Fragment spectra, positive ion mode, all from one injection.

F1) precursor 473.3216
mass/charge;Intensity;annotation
105.0702;3;
173.0341;4;
249.0339;5;
249.0685;47;C13H14O3P+
251.0468;4;
305.1302;76;C17H22O3P+
306.1321;11;
361.1917;100;C21H30O3P+
362.1929;20;
417.2544;14;C25H38O3P+ (loss of C4H8)
-> Likely formula C29H45O3P ([M+H]+, ion C29H46O3P+). RT 829 s.
Structure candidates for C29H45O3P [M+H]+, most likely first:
- CC(C)(C)c1ccc(OP(C)(=O)Oc2ccc(C(C)(C)C)cc2C(C)(C)C)c(C(C)(C)C)c1 0.25
- bis(2,4-ditert-butylphenyl) methyl phosphite, COP(Oc1ccc(C(C)(C)C)cc1C(C)(C)C)Oc1ccc(C(C)(C)C)cc1C(C)(C)C 0.14
- Cc1cc(C(C)(C)C)c(OP(O)Oc2ccc(C(C)(C)C)cc2C(C)(C)C)c(C(C)(C)C)c1 0.11
- not listed 0.50

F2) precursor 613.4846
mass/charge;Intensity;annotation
95.0857;14;C7H11+
109.1014;18;C8H13+
121.1014;17;C9H13+
133.1005;18;C10H13+
135.1169;18;C10H15+
145.1016;15;C11H13+
147.1171;17;C11H15+
149.1330;14;C11H17+
159.1171;14;C12H15+
161.1327;16;C12H17+
173.1329;15;C13H17+
187.1483;14;C14H19+
259.2060;20;C18H27O+
261.2222;34;C18H29O+
335.2579;47;C21H35O3+
337.2728;18;C21H37O3+
595.4724;20;C39H63O4+ (loss of H2O)
613.4821;100;C39H65O5+ precursor
-> The ion is C39H65O5+. Likely class: Glycerolipids. RT 802 s.

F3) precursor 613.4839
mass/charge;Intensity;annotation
109.1015;16;C8H13+
121.1010;13;C9H13+
133.1011;15;C10H13+
135.1169;20;C10H15+
147.1169;20;C11H15+
149.1318;16;C11H17+
159.1180;16;C12H15+
161.1328;14;C12H17+
163.1475;12;C12H19+
173.1329;17;C13H17+
175.1477;13;C13H19+
187.1482;12;C14H19+
259.2054;20;C18H27O+
261.2212;27;C18H29O+
335.2582;41;C21H35O3+
337.2733;17;C21H37O3+
595.4713;20;C39H63O4+ (loss of H2O)
613.4820;100;C39H65O5+ precursor
-> The ion is C39H65O5+. Likely class: Glycerolipids. RT 879 s.

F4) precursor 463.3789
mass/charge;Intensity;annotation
149.0976;15;
163.1102;7;
165.0907;100;C10H13O2+
166.0938;12;
175.1093;6;
177.0909;18;C11H13O2+
187.1118;7;C13H15O+
189.0908;8;C12H13O2+
189.1269;6;C13H17O+
191.1066;16;C12H15O2+
201.1270;7;C14H17O+
203.1055;16;
203.1406;8;
205.1234;34;C13H17O2+
217.1221;5;C14H17O2+
219.1361;17;
231.1361;8;
427.3554;13;C29H47O2+ (loss of 2 H2O)
-> Likely formula C29H50O4 ([M+H]+, ion C29H51O4+). RT 678 s.
Structure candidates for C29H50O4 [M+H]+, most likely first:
- Cc1c(C)c2c(c(C)c1O)CCC(C)(CCCC(C)CCCC(C)(O)CCCC(C)(C)O)O2 0.22
- Cc1c(C)c2c(c(C)c1O)CCC(C)(CCCC(C)CC(O)CC(C)CCCC(C)(C)O)O2 0.05
- CC1=C(C)C(=O)C(CCC(C)(O)CCCC(C)CCCC(C)CCCC(C)CO)=C(C)C1=O 0.04
- not listed 0.69

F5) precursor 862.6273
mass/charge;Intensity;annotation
252.2704;10;
256.2639;4;
264.2683;100;C18H34N+
265.2712;16;
282.2807;15;C18H36NO+
490.4960;4;
502.5024;10;
503.4994;4;
520.5099;36;C34H66NO2+
521.5120;12;
844.6116;5;C46H86NO12+ (loss of H2O)
-> Likely formula C46H87NO13 ([M+H]+, ion C46H88NO13+). Likely class: Sphingolipids. RT 868 s.

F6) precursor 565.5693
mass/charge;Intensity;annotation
281.2975;16;
282.2784;99;C18H36NO+
283.2823;21;
299.3063;18;C18H39N2O+
300.3089;3;
309.3232;11;
310.3101;100;C20H40NO+
311.3133;23;
327.3378;19;C20H43N2O+
328.3385;5;
-> Likely formula C36H72N2O2 ([M+H]+, ion C36H73N2O2+). Likely class: Fatty Acyls. RT 898 s.
Structure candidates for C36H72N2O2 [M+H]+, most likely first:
- N-[2-(hexadecanoylamino)ethyl]octadecanamide, CCCCCCCCCCCCCCCCCC(=O)NCCNC(=O)CCCCCCCCCCCCCCC 0.60
- not listed 0.40

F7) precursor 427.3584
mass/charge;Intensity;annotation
137.0951;9;
149.0951;12;
163.1102;12;
165.0908;100;C10H13O2+
166.0940;12;
175.1127;7;C12H15O+
177.0912;18;C11H13O2+
177.1274;4;
179.1059;4;C11H15O2+
187.1111;3;
189.0868;7;
191.1060;15;C12H15O2+
201.1260;4;
203.1075;8;C13H15O2+
205.1217;14;C13H17O2+
217.1237;4;
219.1364;6;
231.1380;4;C15H19O2+
-> The ion is C29H47O2+. Likely class: Prenol lipids. RT 679 s.
Structure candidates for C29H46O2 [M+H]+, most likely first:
- CC(C)=CCCC(C)=CCCC(C)CCCC1(C)CCc2c(C)c(O)c(C)c(C)c2O1 0.46
- not listed 0.54

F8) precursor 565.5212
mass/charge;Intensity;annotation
95.0854;12;C7H11+
97.1007;10;C7H13+
109.1008;14;C8H13+
111.1170;10;C8H15+
121.1007;22;C9H13+
135.1173;31;C10H15+
139.1119;16;C9H15O+
149.1332;33;C11H17+
153.1278;16;C10H17O+
163.1477;19;C12H19+
167.1426;11;C11H19O+
177.1642;13;C13H21+
191.1805;15;C14H23+
247.2420;66;C18H31+
248.2457;13;
265.2521;100;C18H33O+
266.2555;15;
529.4988;12;C36H65O2+ (loss of 2 H2O)
-> The ion is C36H69O4+. Likely class: Fatty Acyls. RT 714 s.

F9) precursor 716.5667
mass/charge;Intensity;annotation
252.2675;21;
253.2726;5;
264.2689;100;C18H34N+
265.2718;18;
272.2577;5;C16H34NO2+
282.2780;12;C18H36NO+
506.4855;5;
518.4907;11;
519.4943;6;C38H63+
520.5002;5;
536.5036;10;C34H66NO3+
-> [M+H]+ of HexCer 34:1;O3, C40H77NO9. RT 891 s.

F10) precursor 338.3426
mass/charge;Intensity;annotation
93.0700;48;C7H9+
95.0860;85;C7H11+
97.0650;52;C6H9O+
97.1015;74;C7H13+
100.0764;71;C5H10NO+
107.0858;89;C8H11+
109.1015;72;C8H13+
111.0806;62;C7H11O+
111.1171;32;C8H15+
114.0916;69;C6H12NO+
121.1009;83;C9H13+
125.0963;37;C8H13O+
135.1168;100;C10H15+
139.1118;39;C9H15O+
149.1334;58;C11H17+
153.1286;29;
296.3320;33;C20H42N+ (loss of C2H2O)
338.3415;37;C22H44NO+ precursor
-> The ion is C22H44NO+. Likely class: Fatty Acyls. RT 821 s.

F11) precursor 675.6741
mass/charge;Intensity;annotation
111.1160;4;C8H15+
121.1007;7;C9H13+
135.1174;10;C10H15+
149.1340;6;
177.1656;4;
184.0740;5;
184.1695;5;C11H22NO+
198.1833;4;
212.2036;5;
226.2185;4;
240.2305;5;
254.2468;5;C16H32NO+
303.3041;20;C22H39+
304.3099;5;
321.3146;32;C22H41O+
322.3208;6;
338.3412;100;C22H44NO+
339.3452;24;
-> The ion is C44H87N2O2+. Likely class: Fatty Acyls. RT 820 s.

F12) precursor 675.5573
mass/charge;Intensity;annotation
135.1180;6;
149.1328;6;C11H17+
161.1313;6;
195.1389;7;C12H19O2+
201.1632;7;C15H21+
215.1785;11;C16H23+
221.1535;7;C14H21O2+
247.1690;12;C16H23O2+
247.2416;8;C18H31+
261.1855;11;C17H25O2+
265.2525;12;C18H33O+
275.2001;8;C18H27O2+
283.2655;6;
311.2762;7;
321.2549;7;
339.2695;13;C24H35O+
357.2787;100;C24H37O2+
358.2823;24;
-> The ion is C42H75O6+. Likely class: Steroids and steroid derivatives. RT 907 s.

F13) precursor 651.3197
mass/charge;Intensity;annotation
459.2172;4;
473.2354;6;
486.2050;3;
549.2841;4;
559.2701;100;C35H35N4O3+ (loss of C3H8O3)
560.2748;34;
561.2774;7;
577.2723;5;C36H37N2O5+ (loss of C2H6N2O)
587.2665;22;C36H35N4O4+ (loss of C2H8O2)
588.2662;7;
591.2925;3;
619.2900;54;C37H39N4O5+ (loss of CH4O)
620.2952;21;
621.3005;5;
651.3162;37;C38H43N4O6+ precursor
-> Likely formula C38H42N4O6 ([M+H]+, ion C38H43N4O6+). Likely class: Tetrapyrroles and derivatives. RT 827 s.

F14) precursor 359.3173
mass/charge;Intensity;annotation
81.0701;20;C6H9+
93.0706;7;C7H9+
95.0854;100;C7H11+
96.0876;7;
97.1010;16;C7H13+
109.1004;60;C8H13+
110.1036;11;
111.1165;6;C8H15+
123.1176;20;C9H15+
137.1312;8;
151.1482;5;C11H19+
268.3016;3;
281.2807;6;
-> The ion is C21H43O4+. Another ion of the same compound would help confirm this. RT 690 s.

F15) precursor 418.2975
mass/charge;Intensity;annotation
108.0436;9;C6H6NO+
109.1013;8;C8H13+
136.0387;100;C7H6NO2+
138.0556;8;C7H8NO2+
152.0340;33;C7H6NO3+
154.0483;13;
164.0349;10;C8H6NO3+
180.0305;12;
204.0666;13;C11H10NO3+
218.0815;18;C12H12NO3+
232.0977;17;C13H14NO3+
236.0892;8;
246.1141;10;
250.1111;10;
260.1299;9;
264.1232;8;C14H18NO4+
400.2849;12;C25H38NO3+ (loss of H2O)
418.2970;32;C25H40NO4+ precursor
-> Likely formula C25H39NO4 ([M+H]+, ion C25H40NO4+). Likely class: Benzene and substituted derivatives. RT 688 s.

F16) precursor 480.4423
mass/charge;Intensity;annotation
109.0694;6;
123.0772;5;
153.0484;8;
165.0879;6;
196.2062;32;C13H26N+
208.2053;100;C14H26N+
209.2027;11;
221.1193;6;
226.2163;24;C14H28NO+
267.9090;6;
283.2619;6;
384.9189;6;
447.7555;5;
-> Likely formula C30H57NO3 ([M+H]+, ion C30H58NO3+). Likely class: Sphingolipids. RT 841 s.

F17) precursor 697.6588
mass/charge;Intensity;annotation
121.0942;4;
123.0826;4;
161.1392;4;
176.9854;4;
187.1071;5;
197.0800;4;
248.2358;4;C15H31NNa+
260.2365;22;C18H30N+
278.2489;8;C18H32NO+
335.2566;4;
360.3234;100;C22H43NNaO+
361.3235;16;C23H41N2O+
498.2323;4;
516.4726;4;
575.4991;4;
604.4384;4;
622.0086;4;
695.0781;4;
-> The ion is C44H86N2NaO2+. Another ion of the same compound would help confirm this. RT 823 s.

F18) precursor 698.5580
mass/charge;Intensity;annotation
250.2532;7;C17H32N+
256.2635;4;
262.2531;100;C18H32N+
263.2567;18;
280.2636;13;C18H34NO+
500.4826;4;C34H62NO+
518.4939;9;C34H64NO2+
519.4971;3;
680.5504;4;
-> Likely formula C40H75NO8 ([M+H]+, ion C40H76NO8+). Likely class: Sphingolipids. RT 878 s.

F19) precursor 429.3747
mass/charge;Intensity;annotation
135.0801;4;C9H11O+
137.0960;5;C9H13O+
149.0962;16;C10H13O+
159.1168;3;
163.1118;18;C11H15O+
165.0911;100;C10H13O2+
166.0959;11;
175.1112;7;C12H15O+
177.0910;26;C11H13O2+
177.1270;4;
187.1120;5;C13H15O+
191.1064;22;C12H15O2+
192.1103;3;
201.1278;7;C14H17O+
205.1218;23;C13H17O2+
219.1377;11;C14H19O2+
233.1537;7;C15H21O2+
429.3724;8;C29H49O2+ precursor
-> The ion is C29H49O2+. Likely class: Prenol lipids. RT 927 s.

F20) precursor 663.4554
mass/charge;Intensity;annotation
147.1196;3;
149.1348;3;
157.1028;3;
383.1403;10;C22H24O4P+
439.2049;33;C26H32O4P+
440.2067;10;
495.1848;4;
495.2651;100;C30H40O4P+
496.2684;34;
497.2669;6;
551.3260;40;
552.3323;18;
553.3378;4;
607.3880;23;
608.3939;8;
663.4614;11;C42H64O4P+ precursor
-> Ion formula probably C42H64O4P+. Another ion of the same compound would help confirm this. RT 935 s.

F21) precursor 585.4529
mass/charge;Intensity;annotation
95.0867;16;
109.1022;15;C8H13+
121.1017;16;C9H13+
133.1012;24;C10H13+
135.1164;20;C10H15+
145.1016;19;C11H13+
147.1172;21;C11H15+
149.1326;18;C11H17+
159.1178;21;C12H15+
173.1311;19;
187.1479;17;C14H19+
215.1806;16;C16H23+
261.2195;16;
307.2278;23;C19H31O3+
335.2573;22;C21H35O3+
493.4047;17;C34H53O2+ (loss of C3H8O3)
567.4385;23;C37H59O4+ (loss of H2O)
585.4500;100;C37H61O5+ precursor
-> The ion is C37H61O5+. Likely class: Glycerolipids. RT 825 s.

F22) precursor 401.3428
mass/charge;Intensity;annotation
109.0654;6;C7H9O+
137.0595;100;C8H9O2+
138.0628;7;
149.0959;4;
151.0750;4;
163.0761;14;C10H11O2+
177.0911;35;C11H13O2+
178.0941;4;
191.1067;11;C12H15O2+
-> The ion is C27H45O2+. Likely class: Prenol lipids. RT 695 s.

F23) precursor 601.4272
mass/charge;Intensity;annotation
119.0856;11;C9H11+
121.1003;13;C9H13+
145.1010;23;C11H13+
147.0815;12;C10H11O+
151.0764;11;C9H11O2+
157.1026;12;
159.1175;13;C12H15+
163.1110;11;C11H15O+
165.0908;58;C10H13O2+
181.1231;14;C11H17O2+
203.1428;30;C14H19O+
207.1388;15;C13H19O2+
221.1537;100;C14H21O2+
222.1580;20;
287.2006;11;C19H27O2+
313.2178;11;C21H29O2+
340.2386;20;C23H32O2+•
440.2946;11;C28H40O4+•
-> The ion is C40H57O4+. Likely class: Prenol lipids. RT 767 s.

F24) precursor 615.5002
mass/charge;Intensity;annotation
95.0859;17;C7H11+
107.0855;13;C8H11+
121.1019;17;C9H13+
123.1167;15;C9H15+
135.1169;18;C10H15+
147.1173;16;C11H15+
149.1329;20;C11H17+
159.1156;18;
161.1328;13;C12H17+
173.1313;17;
261.2229;25;
335.2580;33;C21H35O3+
337.2747;49;C21H37O3+
523.4493;14;C36H59O2+ (loss of C3H8O3)
541.4639;14;C36H61O3+ (loss of C3H6O2)
597.4879;37;C39H65O4+ (loss of H2O)
598.4890;13;
615.4962;100;C39H67O5+ precursor
-> The ion is C39H67O5+. Likely class: Glycerolipids. RT 918 s.

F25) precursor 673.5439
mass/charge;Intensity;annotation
107.0881;5;
135.1164;7;C10H15+
145.0972;6;
149.1295;5;
201.1622;6;
209.1351;6;
215.1836;7;
227.1438;9;C16H19O+
233.1869;6;
245.1537;15;C16H21O2+
246.1588;5;
309.2580;48;C23H33+
310.2673;5;
319.2437;8;C24H31+
337.2534;38;C24H33O+
338.2528;12;
355.2636;100;C24H35O2+
356.2650;24;
-> Likely formula C42H72O6 ([M+H]+, ion C42H73O6+). RT 874 s.
Structure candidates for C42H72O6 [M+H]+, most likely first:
- CCCCCCC(O)CCCCCCCCCCC(=O)OC1CCC2(C)C(CCC3C2CC(=O)C2(C)C(C(C)CCC(=O)O)CCC32)C1 (in silico) 0.09
- CCCCCCCCC=CCCCCCCCC(=O)OC1CCC2(C)C(C1)CC(O)C1C2CC(O)C2(C)C(C(C)CCC(=O)O)CCC12 0.07
- not listed 0.84

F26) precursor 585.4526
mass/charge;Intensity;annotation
109.1013;28;C8H13+
119.0859;26;C9H11+
121.1005;31;C9H13+
131.0850;21;C10H11+
133.1011;35;C10H13+
135.1167;27;C10H15+
145.1017;30;C11H13+
147.1162;32;C11H15+
159.1168;32;C12H15+
173.1328;32;C13H17+
175.1482;20;C13H19+
185.1323;23;C14H17+
187.1474;21;C14H19+
261.2213;20;C18H29O+
307.2242;28;
335.2575;27;C21H35O3+
567.4413;26;C37H59O4+ (loss of H2O)
585.4522;100;C37H61O5+ precursor
-> The ion is C37H61O5+. Likely class: Glycerolipids. RT 739 s.

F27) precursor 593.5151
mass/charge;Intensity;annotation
95.0858;9;C7H11+
109.1002;15;
121.1026;9;
123.1169;19;C9H15+
125.0950;8;
133.1025;9;
147.1173;8;C11H15+
239.2392;18;
245.2274;10;C18H29+
263.2359;21;C18H31O+
310.2999;9;
313.2755;100;C19H37O3+
314.2760;19;
337.2753;56;C21H37O3+
338.2797;11;
339.2820;8;
575.5023;18;C37H67O4+ (loss of H2O)
576.5062;8;
-> Likely formula C37H68O5 ([M+H]+, ion C37H69O5+). Likely class: Glycerolipids. RT 993 s.

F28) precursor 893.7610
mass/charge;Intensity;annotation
163.1123;6;C11H15O+
165.0911;32;C10H13O2+
219.1348;3;
429.3734;100;C29H49O2+
430.3771;28;
431.3789;4;
-> The ion is C58H101O6+. RT 927 s.

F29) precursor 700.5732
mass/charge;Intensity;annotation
247.2467;4;
252.2694;3;
264.2688;100;C18H34N+
265.2702;14;
266.2858;3;
282.2801;12;C18H36NO+
502.4932;6;
504.5159;4;
520.5065;7;
683.5441;4;
-> Head-group and chain ions give hexosylceramide: HexCer 18:1;O2/16:0, C40H77NO8, [M+H]+. RT 913 s.

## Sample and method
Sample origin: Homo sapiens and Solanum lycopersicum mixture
MS platform: maXis
Preparation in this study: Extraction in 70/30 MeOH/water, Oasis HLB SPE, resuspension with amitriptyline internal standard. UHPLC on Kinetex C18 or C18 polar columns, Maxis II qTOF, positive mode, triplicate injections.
Extract: 70/30 methanol/water, SPE Oasis HLB
Material: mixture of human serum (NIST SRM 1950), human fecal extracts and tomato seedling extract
Serum percent: 0
Study: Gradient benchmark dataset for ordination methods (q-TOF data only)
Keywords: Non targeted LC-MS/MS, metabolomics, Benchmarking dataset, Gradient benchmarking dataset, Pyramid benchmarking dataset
